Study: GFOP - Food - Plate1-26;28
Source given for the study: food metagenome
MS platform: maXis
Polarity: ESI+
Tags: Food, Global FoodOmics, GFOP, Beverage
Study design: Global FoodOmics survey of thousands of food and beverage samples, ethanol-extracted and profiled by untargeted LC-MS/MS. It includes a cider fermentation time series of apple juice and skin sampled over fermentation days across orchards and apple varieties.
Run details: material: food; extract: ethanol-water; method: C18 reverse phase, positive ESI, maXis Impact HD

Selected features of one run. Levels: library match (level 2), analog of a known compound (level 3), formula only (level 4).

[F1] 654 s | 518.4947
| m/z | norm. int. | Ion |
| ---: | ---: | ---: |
| 184.0728 | 100 |  |
| 236.2340 | 12 |  |
| 262.2549 | 65 | C18H32N+ |
| 263.2579 | 18 |  |
| 264.2710 | 37 |  |
| 280.2679 | 17 |  |
| 282.2805 | 14 | C18H36NO+ |
| 515.3484 | 12 |  |
| 516.4720 | 21 |  |
-> Cer 34:2;O2, C34H65NO3, [M+H-H2O]+; ceramide by its class-specific fragments.

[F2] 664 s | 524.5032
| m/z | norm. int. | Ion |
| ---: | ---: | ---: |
| 238.2531 | 11 | C16H32N+ |
| 250.2534 | 100 | C17H32N+ |
| 251.2574 | 18 |  |
| 264.2690 | 10 | C18H34N+ |
| 268.2648 | 16 | C17H34NO+ |
| 269.2682 | 5 |  |
| 522.5965 | 5 |  |
-> Likely formula C33H65NO3 ([M+H]+, ion C33H66NO3+).

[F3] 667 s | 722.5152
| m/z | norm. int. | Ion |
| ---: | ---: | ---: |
| 119.0833 | 9 |  |
| 131.0836 | 6 |  |
| 135.1130 | 6 |  |
| 171.1166 | 6 | C13H15+ |
| 184.0738 | 18 | C5H15NO4P+ |
| 266.2831 | 9 | C18H36N+ |
| 279.2687 | 15 | C19H35O+ |
| 328.2605 | 6 |  |
| 359.2593 | 100 | C23H35O3+ |
| 360.2632 | 26 |  |
| 361.2757 | 27 |  |
| 362.2769 | 10 |  |
| 364.2708 | 18 |  |
| 581.4932 | 17 | C39H65O3+ loss of C2H8NO4P |
-> Composition C41H73NO7P+; not identified further.

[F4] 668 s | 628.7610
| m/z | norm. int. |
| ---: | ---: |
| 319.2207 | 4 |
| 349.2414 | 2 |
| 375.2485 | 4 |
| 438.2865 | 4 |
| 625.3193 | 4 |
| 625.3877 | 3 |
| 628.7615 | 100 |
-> Not annotated.

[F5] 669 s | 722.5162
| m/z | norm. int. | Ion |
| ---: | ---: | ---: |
| 95.0843 | 11 | C7H11+ |
| 119.0859 | 8 | C9H11+ |
| 149.1328 | 8 | C11H17+ |
| 184.0737 | 10 | C5H15NO4P+ |
| 266.2892 | 9 |  |
| 279.2704 | 11 | C19H35O+ |
| 359.2603 | 100 |  |
| 360.2615 | 27 |  |
| 361.2755 | 18 | C23H37O3+ |
| 362.2497 | 7 | C25H32NO+ |
| 364.2648 | 29 | C25H34NO+ |
| 540.4854 | 6 |  |
| 581.4923 | 13 | C39H65O3+ loss of C2H8NO4P |
| 722.5110 | 8 | C41H73NO7P+ (precursor) |
-> Composition C41H73NO7P+; not identified further. Likely class: Glycerophospholipids.

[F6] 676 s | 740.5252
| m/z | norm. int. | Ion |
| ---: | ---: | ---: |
| 109.1024 | 5 | C8H13+ |
| 164.0090 | 11 |  |
| 184.0730 | 8 | C5H15NO4P+ |
| 263.2398 | 8 |  |
| 306.2740 | 4 |  |
| 581.4895 | 6 |  |
| 597.4871 | 6 |  |
| 599.5051 | 100 | C39H67O4+ loss of C2H8NO4P |
| 600.5077 | 52 | C35H71NO4P+ loss of C6H4O4 |
| 601.5073 | 12 |  |
| 603.4798 | 6 |  |
| 701.4503 | 14 |  |
| 737.5158 | 5 |  |
-> Composition C41H75NO8P+; not identified further. Likely class: Glycerophospholipids.

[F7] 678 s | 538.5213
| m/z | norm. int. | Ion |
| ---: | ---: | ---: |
| 252.2686 | 10 | C17H34N+ |
| 264.2690 | 100 | C18H34N+ |
| 265.2720 | 23 |  |
| 282.2796 | 19 | C18H36NO+ |
| 283.2835 | 5 |  |
-> Fragments are those of a ceramide. Mass fits Cer 18:1;O2/16:0, C34H67NO3, as [M+H]+.

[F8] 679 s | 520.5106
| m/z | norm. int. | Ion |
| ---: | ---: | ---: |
| 184.0746 | 12 |  |
| 252.2678 | 7 | C17H34N+ |
| 256.2640 | 8 | C16H34NO+ |
| 264.2682 | 100 | C18H34N+ |
| 265.2679 | 17 |  |
| 282.2811 | 12 | C18H36NO+ |
| 506.5318 | 14 |  |
| 517.3795 | 8 |  |
| 517.4504 | 8 |  |
| 518.3766 | 7 |  |
-> ceramide; Cer 18:1;O2/16:0; C34H67NO3; [M+H-H2O]+.

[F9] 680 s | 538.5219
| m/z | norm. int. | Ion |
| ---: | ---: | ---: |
| 252.2682 | 14 | C17H34N+ |
| 264.2692 | 100 | C18H34N+ |
| 265.2722 | 20 |  |
| 282.2800 | 21 | C18H36NO+ |
| 283.2832 | 4 |  |
| 535.3254 | 5 |  |
| 536.6142 | 4 |  |
-> ceramide; Cer 18:1;O2/16:0; C34H67NO3; [M+H]+. Double-bond positions are not determined.

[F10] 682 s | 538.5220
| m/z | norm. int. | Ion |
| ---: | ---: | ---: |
| 252.2691 | 13 | C17H34N+ |
| 264.2693 | 100 | C18H34N+ |
| 265.2724 | 21 |  |
| 282.2798 | 17 | C18H36NO+ |
-> Lipid: Cer 18:1;O2/16:0 (C34H67NO3, [M+H]+). Double-bond positions are not determined.

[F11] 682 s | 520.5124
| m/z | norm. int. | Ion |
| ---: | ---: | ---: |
| 252.2691 | 13 | C17H34N+ |
| 264.2687 | 100 | C18H34N+ |
| 265.2731 | 20 |  |
| 282.2817 | 16 |  |
| 283.2824 | 5 |  |
-> Fragments are those of a ceramide. Mass fits Cer 18:1;O2/16:0, C34H67NO3, as [M+H-H2O]+.

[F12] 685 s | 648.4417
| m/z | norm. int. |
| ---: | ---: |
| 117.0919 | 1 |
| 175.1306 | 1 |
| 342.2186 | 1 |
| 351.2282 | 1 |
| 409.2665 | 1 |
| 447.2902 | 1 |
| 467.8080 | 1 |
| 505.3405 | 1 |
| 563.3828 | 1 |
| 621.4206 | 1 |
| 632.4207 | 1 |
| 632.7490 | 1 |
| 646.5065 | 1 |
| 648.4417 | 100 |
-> Unassigned.

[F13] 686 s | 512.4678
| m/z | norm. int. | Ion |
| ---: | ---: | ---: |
| 85.0282 | 35 | C4H5O2+ |
| 144.1028 | 7 | C7H14NO2+ |
| 453.3979 | 12 |  |
| 492.5503 | 5 |  |
| 509.5949 | 9 |  |
| 510.5639 | 17 |  |
| 512.4699 | 100 | C31H62NO4+ (precursor) |
-> Fragments are those of a acylcarnitine. Mass fits CAR 24:0, C31H61NO4, as [M+H]+.

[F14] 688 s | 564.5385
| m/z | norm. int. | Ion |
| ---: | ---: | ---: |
| 250.2530 | 10 | C17H32N+ |
| 252.2688 | 6 | C17H34N+ |
| 262.2533 | 100 | C18H32N+ |
| 263.2567 | 23 |  |
| 264.2690 | 63 | C18H34N+ |
| 265.2707 | 14 |  |
| 280.2640 | 22 | C18H34NO+ |
| 282.2822 | 14 |  |
| 546.5245 | 9 | C36H68NO2+ loss of H2O |
| 561.3288 | 12 |  |
| 561.3997 | 6 |  |
| 561.4445 | 6 |  |
| 562.3273 | 6 |  |
| 562.4551 | 6 |  |
-> Fragments are those of a ceramide. Mass fits Cer 36:2;O2, C36H69NO3, as [M+H]+. Only the total of carbons and double bonds is known.

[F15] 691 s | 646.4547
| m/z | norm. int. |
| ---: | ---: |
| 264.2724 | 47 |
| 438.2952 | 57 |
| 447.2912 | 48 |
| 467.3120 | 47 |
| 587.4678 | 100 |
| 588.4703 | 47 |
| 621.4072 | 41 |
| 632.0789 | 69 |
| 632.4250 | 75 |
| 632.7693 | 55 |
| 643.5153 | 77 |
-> Unassigned.

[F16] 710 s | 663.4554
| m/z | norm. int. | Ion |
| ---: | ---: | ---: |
| 383.1444 | 5 |  |
| 439.2043 | 29 | C26H32O4P+ |
| 440.2087 | 10 |  |
| 495.2671 | 100 | C30H40O4P+ loss of C12H24 |
| 496.2711 | 33 |  |
| 497.2723 | 6 |  |
| 551.3306 | 67 | C34H48O4P+ loss of C8H16 |
| 552.3320 | 24 |  |
| 553.3385 | 6 |  |
| 607.3928 | 35 | C38H56O4P+ loss of C4H8 |
| 608.3940 | 19 |  |
| 663.4525 | 14 | C42H64O4P+ (precursor) |
-> Tris(2,4-di-tert-butylphenyl)phosphate, C42H63O4P, [M+H]+, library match (level 2). SMILES CC(C)(C)c1ccc(OP(=O)(Oc2ccc(C(C)(C)C)cc2C(C)(C)C)Oc2ccc(C(C)(C)C)cc2C(C)(C)C)c(C(C)(C)C)c1

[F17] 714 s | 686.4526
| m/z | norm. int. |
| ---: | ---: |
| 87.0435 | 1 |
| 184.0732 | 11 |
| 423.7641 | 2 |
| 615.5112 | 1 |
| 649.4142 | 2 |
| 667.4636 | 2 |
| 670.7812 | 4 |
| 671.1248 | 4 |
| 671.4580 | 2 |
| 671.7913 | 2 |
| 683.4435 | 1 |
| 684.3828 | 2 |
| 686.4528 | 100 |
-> No annotation.

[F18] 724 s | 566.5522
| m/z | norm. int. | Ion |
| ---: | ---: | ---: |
| 252.2683 | 9 | C17H34N+ |
| 264.2690 | 100 | C18H34N+ |
| 265.2726 | 22 |  |
| 282.2780 | 18 | C18H36NO+ |
| 548.5411 | 5 | C36H70NO2+ loss of H2O |
-> Head-group and chain ions give ceramide: Cer 18:1;O2/18:0, C36H71NO3, [M+H]+.

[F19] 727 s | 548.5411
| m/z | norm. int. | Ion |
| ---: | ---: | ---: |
| 252.2697 | 14 | C17H34N+ |
| 264.2683 | 100 | C18H34N+ |
| 265.2733 | 15 |  |
| 282.2794 | 15 | C18H36NO+ |
-> ceramide; Cer 18:1;O2/18:0; C36H71NO3; [M+H-H2O]+.
